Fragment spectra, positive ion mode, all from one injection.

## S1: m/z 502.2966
146.0017|9
176.9943|9
195.0057|26
265.2524|9 <C18H33O+>
337.2779|10
339.2841|36
340.2947|9
441.2374|12 <C21H39NaO6P+ (loss of C2H7NO)>
459.2458|100 <C21H41NaO7P+ (loss of C2H5N)>
460.2520|27
499.3677|14
500.3489|11
500.3761|12
502.2911|10 <C23H46NNaO7P+ (precursor)>
Annotation?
C23H46NNaO7P+; most likely C23H46NO7P as [M+Na]+. No structure assigned. Class: Glycerophospholipids. Retention 448 s.

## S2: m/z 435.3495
107.0861|6 <C8H11+>
121.0627|10
135.0763|5
137.0589|100 <C8H9O2+>
138.0627|8
163.0750|35 <C10H11O2+>
164.0798|6
175.0752|7 <C11H11O2+>
177.0907|62 <C11H13O2+>
191.1066|20 <C12H15O2+>
203.1069|6 <C13H15O2+>
207.0991|6
217.1245|5
433.2876|8
What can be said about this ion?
C27H47O4+; most likely C27H46O4 as [M+H]+. No structure assigned. Retention 577 s.

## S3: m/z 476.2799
120.9672|6
165.0923|8
195.0026|20 <C3H9NaO6P+>
228.9765|8
270.9285|7
308.9450|13
313.2713|62
314.2759|13
353.2607|6
415.2209|15 <C19H37NaO6P+ (loss of C2H7NO)>
433.2321|100 <C19H39NaO7P+ (loss of C2H5N)>
434.2338|20
449.1935|12
476.2736|7 <C21H44NNaO7P+ (precursor)>
Which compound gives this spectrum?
Lipid LPE 16:0 (C21H44NO7P, [M+Na]+); chains and positions are not fixed. Retention 424 s.

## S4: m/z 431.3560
121.1022|7
145.1016|6 <C11H13+>
147.1176|8
149.0952|21 <C10H13O+>
151.0755|100 <C9H11O2+>
152.0830|6
161.1349|11
185.1311|7 <C14H17+>
191.1062|37 <C12H15O2+>
205.1216|12 <C13H17O2+>
255.2084|19
273.2196|25
339.2178|6
429.3201|11
Best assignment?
The ion is C28H47O3+. Retention 544 s.

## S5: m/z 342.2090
84.0821|6
105.0360|7
131.0480|25 <C9H7O+>
135.0437|100 <C8H7O2+>
136.0454|10
138.0878|7
161.0626|7
175.0699|8
185.0914|8
199.1070|18
220.1697|8 <C14H22NO+>
229.1218|13 <C15H17O2+>
340.2849|7
342.2043|18 <C21H28NO3+ (precursor)>
Annotation?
The ion is C21H28NO3+. Class: Benzodioxoles. Retention 491 s.

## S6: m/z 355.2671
105.0692|12 <C8H9+>
145.1012|85 <C11H13+>
149.1324|25 <C11H17+>
159.1171|16 <C12H15+>
161.1306|17
199.1481|16 <C15H19+>
201.1615|11
209.1338|11
213.1644|32
227.1794|19 <C17H23+>
245.1511|14
309.2580|100 <C23H33+ (loss of CH2O2)>
310.2588|17
355.2647|22 <C24H35O2+ (precursor)>
Best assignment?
The ion is C24H35O2+. Class: Steroids and steroid derivatives. May be an in-source fragment. Retention 370 s.

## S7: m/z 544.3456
86.0974|3
104.1074|20 <C5H14NO+>
124.9998|5 <C2H6O4P+>
146.9825|3
184.0731|100 <C5H15NO4P+>
185.0763|6
258.1100|2
483.2491|12
484.2516|4
526.3279|3
544.3393|10 <C28H51NO7P+ (precursor)>
Annotation?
The ion is C28H51NO7P+. Class: Glycerophospholipids. Retention 417 s.

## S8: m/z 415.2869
107.0870|6
133.0993|6
135.1174|5 <C10H15+>
147.1134|6
149.1319|9 <C11H17+>
161.1344|7
201.1637|7 <C15H21+>
215.1785|11 <C16H23+>
247.1697|6 <C16H23O2+>
261.1848|7 <C17H25O2+>
275.2018|6
357.2758|30 <C22H38NaO2+ (loss of C2H2O2)>
358.2847|7
415.2822|100 <C24H40NaO4+ (precursor)>
Best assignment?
[M+Na]+ of C24H40O4: ChenoDeoxyCholic acid, CC(CCC(=O)O)C1CCC2C3C(O)CC4CC(O)CCC4(C)C3CCC12C, or an isomer much like it. Class: Steroids and steroid derivatives. Retention 408 s.
Possible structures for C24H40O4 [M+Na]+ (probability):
- Deoxycholic acid, CC(CCC(=O)O)C1CCC2C3CCC4CC(O)CCC4(C)C3CC(O)C12C 30%
- ChenoDeoxyCholic acid, CC(CCC(=O)O)C1CCC2C3C(O)CC4CC(O)CCC4(C)C3CCC12C 6%
- CC(CCC(=O)O)C1CCC2C3CCC4CC(O)CCC4(C)C3C(O)CC12C 5%
- Hyodeoxycholic acid, CC(CCC(=O)O)C1CCC2C3CC(O)C4CC(O)CCC4(C)C3CCC12C 3%
- other 56%

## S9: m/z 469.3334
173.0549|3
181.0815|4
184.8866|3
187.0340|5
187.0732|4
198.0625|3
201.1639|4
213.0882|100 <C12H14NaO2+>
214.0883|16
215.0959|3
231.1033|3
283.1108|3
467.3441|3
469.3281|65 <C28H46NaO4+ (precursor)>
Best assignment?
The ion is C28H46NaO4+. Another ion of the same compound would help confirm this. Retention 710 s.

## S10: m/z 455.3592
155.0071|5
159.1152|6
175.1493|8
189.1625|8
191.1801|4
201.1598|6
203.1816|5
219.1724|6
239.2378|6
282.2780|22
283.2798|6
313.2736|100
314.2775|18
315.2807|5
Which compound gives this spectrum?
Not annotated. Retention 431 s.

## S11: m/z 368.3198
131.0006|3
133.1013|3
160.9915|4
205.0215|3
215.0548|6
294.2710|4
322.3088|100 <C21H40NO+ (loss of CH2O2)>
323.3127|14
327.1833|10
331.1537|4
343.1579|7
345.1945|5
350.9460|4
368.3192|12 <C22H42NO3+ (precursor)>
Annotation?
The ion is C22H42NO3+. Retention 471 s.

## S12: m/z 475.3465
111.0801|9 <C7H11O+>
135.1149|10
149.0954|14 <C10H13O+>
151.0739|8
151.1111|11 <C10H15O+>
165.0898|100 <C10H13O2+>
187.1492|13
189.1221|10
203.1166|10
205.1212|21 <C13H17O2+>
215.1393|8
442.3396|10
460.3638|8
473.2961|8
What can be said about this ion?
The ion is C29H47O5+. Retention 474 s.

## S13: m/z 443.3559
91.0551|5
109.0989|4
136.0745|9
137.0947|7
149.0959|9 <C10H13O+>
149.1307|4
151.0764|7
165.0907|100 <C10H13O2+>
166.0916|7
177.1604|4
179.0650|6
187.0364|6
311.1852|15
329.2009|13
What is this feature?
The ion is C29H47O3+. Class: Prenol lipids. Retention 606 s.
Possible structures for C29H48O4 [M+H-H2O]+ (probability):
- 13'-carboxy-alpha-tocopherol, Cc1c(C)c2c(c(C)c1O)CCC(C)(CCCC(C)CCCC(C)CCCC(C)C(=O)O)O2 23%
- other 77%

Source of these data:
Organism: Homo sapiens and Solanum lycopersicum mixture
Instrument: maXis
Serum percent: 50
Extract: 70/30 methanol/water, SPE Oasis HLB
Material: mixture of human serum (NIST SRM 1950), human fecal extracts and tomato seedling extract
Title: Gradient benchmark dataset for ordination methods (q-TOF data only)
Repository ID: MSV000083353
